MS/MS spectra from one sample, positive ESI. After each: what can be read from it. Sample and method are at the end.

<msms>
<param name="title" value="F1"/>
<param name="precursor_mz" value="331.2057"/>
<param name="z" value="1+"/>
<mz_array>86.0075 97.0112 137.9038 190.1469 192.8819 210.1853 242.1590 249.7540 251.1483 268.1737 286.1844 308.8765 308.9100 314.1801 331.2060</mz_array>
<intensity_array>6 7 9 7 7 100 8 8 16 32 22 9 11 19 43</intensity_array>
<ann>"" "C5H5S+" "" "" "" "C13H24NO+" "" "" "" "C15H26NOS+ (CH5NO2 lost)" "C15H28NO2S+ (CH3NO lost)" "" "" "C16H28NO3S+ (NH3 lost)" "precursor"</ann>
</msms>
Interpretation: Composition C16H31N2O3S+; not identified further. Class: Carboxylic acids and derivatives. Confidence 0.96. It comes off at 3.3 min.

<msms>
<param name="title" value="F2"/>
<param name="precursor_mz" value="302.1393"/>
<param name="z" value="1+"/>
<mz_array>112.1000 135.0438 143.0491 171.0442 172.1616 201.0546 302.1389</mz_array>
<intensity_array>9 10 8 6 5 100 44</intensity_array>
<ann>"" "C8H7O2+" "C10H7O+" "C11H7O2+" "" "C12H9O3+" "precursor"</ann>
</msms>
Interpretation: Composition C17H20NO4+; not identified further. Class: Benzodioxoles. Confidence 1.00. It comes off at 3.6 min.

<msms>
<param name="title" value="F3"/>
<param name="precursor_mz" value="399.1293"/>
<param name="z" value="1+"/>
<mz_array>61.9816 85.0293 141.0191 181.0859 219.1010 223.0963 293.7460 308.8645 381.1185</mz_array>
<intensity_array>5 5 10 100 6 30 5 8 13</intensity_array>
<ann>"" "C4H5O2+" "C6H5O4+" "C10H13O3+" "C13H15O3+" "C12H15O4+" "" "" "C18H21O9+ (H2O lost)"</ann>
</msms>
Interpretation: Composition C18H23O10+; not identified further. Confidence 0.98. It comes off at 3.4 min.

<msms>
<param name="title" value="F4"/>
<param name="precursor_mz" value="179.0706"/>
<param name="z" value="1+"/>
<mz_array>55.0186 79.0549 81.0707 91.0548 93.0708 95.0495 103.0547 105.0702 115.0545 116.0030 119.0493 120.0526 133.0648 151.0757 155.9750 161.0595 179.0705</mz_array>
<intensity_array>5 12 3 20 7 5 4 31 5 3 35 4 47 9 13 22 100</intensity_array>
<ann>"C3H3O+" "C6H7+" "" "C7H7+ (C3H4O3 lost)" "C7H9+ (C3H2O3 lost)" "C6H7O+ (C4H4O2 lost)" "C8H7+ (C2H4O3 lost)" "C8H9+ (C2H2O3 lost)" "C9H7+ (CH2O2 + H2O lost)" "" "C8H7O+ (C2H4O2 lost)" "" "C9H9O+ (CH2O2 lost)" "C9H11O2+ (CO lost)" "" "C10H9O2+ (H2O lost)" "precursor"</ann>
</msms>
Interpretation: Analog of 1-acetyl-2,4-dimethoxybenzene (COc1ccc(C(C)=O)c(OC)c1); mass difference -2.0157, -H2. (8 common, 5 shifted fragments) So [M+H]+ of C10H10O3. The formula is firmer than the structure. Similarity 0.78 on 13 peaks. It comes off at 2.8 min.

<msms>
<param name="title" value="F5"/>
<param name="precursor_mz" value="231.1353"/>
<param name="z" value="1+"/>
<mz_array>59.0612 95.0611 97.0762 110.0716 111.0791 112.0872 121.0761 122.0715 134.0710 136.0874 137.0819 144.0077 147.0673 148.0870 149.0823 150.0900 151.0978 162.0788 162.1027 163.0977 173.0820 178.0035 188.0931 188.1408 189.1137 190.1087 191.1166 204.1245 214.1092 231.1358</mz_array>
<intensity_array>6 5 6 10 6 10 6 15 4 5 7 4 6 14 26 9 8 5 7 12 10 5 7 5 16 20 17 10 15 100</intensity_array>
<ann>"C2H7N2+" "C5H7N2+" "C5H9N2+" "C5H8N3+" "" "C5H10N3+" "C7H9N2+" "C6H8N3+" "C7H8N3+ (C4H7N3 lost)" "C7H10N3+ (C4H5N3 lost)" "C6H9N4+ (C5H6N2 lost)" "" "C7H7N4+ (C4H8N2 lost)" "C8H10N3+ (C3H5N3 lost)" "C7H9N4+ (C4H6N2 lost)" "C7H10N4+•" "C7H11N4+ (C4H4N2 lost)" "" "C9H12N3+ (C2H3N3 lost)" "C8H11N4+ (C3H4N2 lost)" "C9H9N4+ (C2H6N2 lost)" "" "C9H10N5+ (C2H5N lost)" "" "C10H13N4+ (CH2N2 lost)" "C9H12N5+ (C2H3N lost)" "C9H13N5+•" "C10H14N5+ (HCN lost)" "C11H12N5+ (NH3 lost)" "precursor"</ann>
</msms>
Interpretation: Composition C11H15N6+; not identified further. Another ion of the same compound would help confirm this. Confidence 0.96. It comes off at 10.1 min.

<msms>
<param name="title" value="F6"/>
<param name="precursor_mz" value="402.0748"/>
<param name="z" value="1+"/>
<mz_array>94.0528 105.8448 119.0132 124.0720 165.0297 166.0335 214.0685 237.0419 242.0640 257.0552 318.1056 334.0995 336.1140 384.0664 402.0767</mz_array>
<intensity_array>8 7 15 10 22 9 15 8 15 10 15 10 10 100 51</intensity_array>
<ann>"" "" "" "" "C7H5N2O3+" "" "" "" "" "C13H9N2O4+" "" "" "" "C16H8F2N7O3+ (H2O lost)" "precursor"</ann>
</msms>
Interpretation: Formula only (level 4): ion C16H10F2N7O4+; adduct uncertain. It comes off at 3.7 min.

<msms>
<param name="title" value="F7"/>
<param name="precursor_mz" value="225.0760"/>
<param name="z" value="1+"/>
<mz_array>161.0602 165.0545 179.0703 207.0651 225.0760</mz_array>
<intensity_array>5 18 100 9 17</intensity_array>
<ann>"C10H9O2+ (CH2O2 + H2O lost)" "C9H9O3+ (C2H4O2 lost)" "C10H11O3+ (CH2O2 lost)" "C11H11O4+ (H2O lost)" "precursor"</ann>
</msms>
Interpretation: Likely formula C11H12O5 ([M+H]+, ion C11H13O5+). Confidence 0.90. It comes off at 2.5 min.

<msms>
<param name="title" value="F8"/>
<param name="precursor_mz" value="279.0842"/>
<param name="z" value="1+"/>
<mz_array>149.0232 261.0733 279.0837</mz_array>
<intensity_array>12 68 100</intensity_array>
<ann>"C8H5O3+" "C12H14NaO5+ (H2O lost)" "precursor"</ann>
</msms>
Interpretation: Composition C12H16NaO6+; not identified further. Confidence 0.96. It comes off at 2.8 min.

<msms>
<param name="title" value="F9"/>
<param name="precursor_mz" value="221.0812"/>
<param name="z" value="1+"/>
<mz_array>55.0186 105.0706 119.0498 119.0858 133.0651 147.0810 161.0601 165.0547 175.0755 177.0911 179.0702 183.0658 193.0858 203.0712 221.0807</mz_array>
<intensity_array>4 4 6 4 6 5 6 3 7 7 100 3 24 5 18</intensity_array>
<ann>"" "C8H9+" "C8H7O+" "" "C9H9O+ (C3H4O3 lost)" "C10H11O+ (C2H2O3 lost)" "C10H9O2+ (C2H4O2 lost)" "" "C11H11O2+ (CH2O2 lost)" "C11H13O2+ (CO2 lost)" "C10H11O3+ (C2H2O lost)" "" "C11H13O3+ (CO lost)" "C12H11O3+ (H2O lost)" "precursor"</ann>
</msms>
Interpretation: Composition C12H13O4+; not identified further. Confidence 1.00. It comes off at 2.8 min.

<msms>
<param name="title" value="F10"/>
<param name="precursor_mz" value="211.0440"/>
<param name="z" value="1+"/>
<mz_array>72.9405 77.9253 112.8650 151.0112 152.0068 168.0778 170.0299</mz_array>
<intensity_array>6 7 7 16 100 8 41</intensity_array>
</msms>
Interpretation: No confident match or formula. It comes off at 9.8 min.

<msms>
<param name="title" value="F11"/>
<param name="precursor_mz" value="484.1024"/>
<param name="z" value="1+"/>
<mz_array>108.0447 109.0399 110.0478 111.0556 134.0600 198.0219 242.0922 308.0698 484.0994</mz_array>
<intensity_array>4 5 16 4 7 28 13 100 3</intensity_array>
<ann>"" "C5H5N2O+" "C5H6N2O+•" "C5H7N2O+" "C8H8NO+" "C8H8NO3S+" "C13H12N3O2+" "C13H14N3O4S+" "precursor"</ann>
</msms>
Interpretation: Likely formula C19H21N3O10S ([M+H]+, ion C19H22N3O10S+). Class: Organooxygen compounds. Confidence 0.98. It comes off at 1.8 min.
Structure candidates for C19H21N3O10S [M+H]+, most likely first: 30% CC(=O)Nc1ccc(S(=O)(=O)Nc2ccc(OC3OC(C(=O)O)C(O)C(O)C3O)cn2)cc1; 9% CC(=O)Nc1ccc(S(=O)(=O)Nc2ncccc2OC2OC(C(=O)O)C(O)C(O)C2O)cc1 (in silico); 61% not listed

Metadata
Sample origin: Homo sapiens
Instrument: Q Exactive
This injection: clinical group: rheumatoid arthritis; treatment: anti-inflammatory diet; method: C18 reverse phase, ESI positive, Q Exactive; time: visit T2; material: blood plasma; extract: methanol-water (1:1)
Project: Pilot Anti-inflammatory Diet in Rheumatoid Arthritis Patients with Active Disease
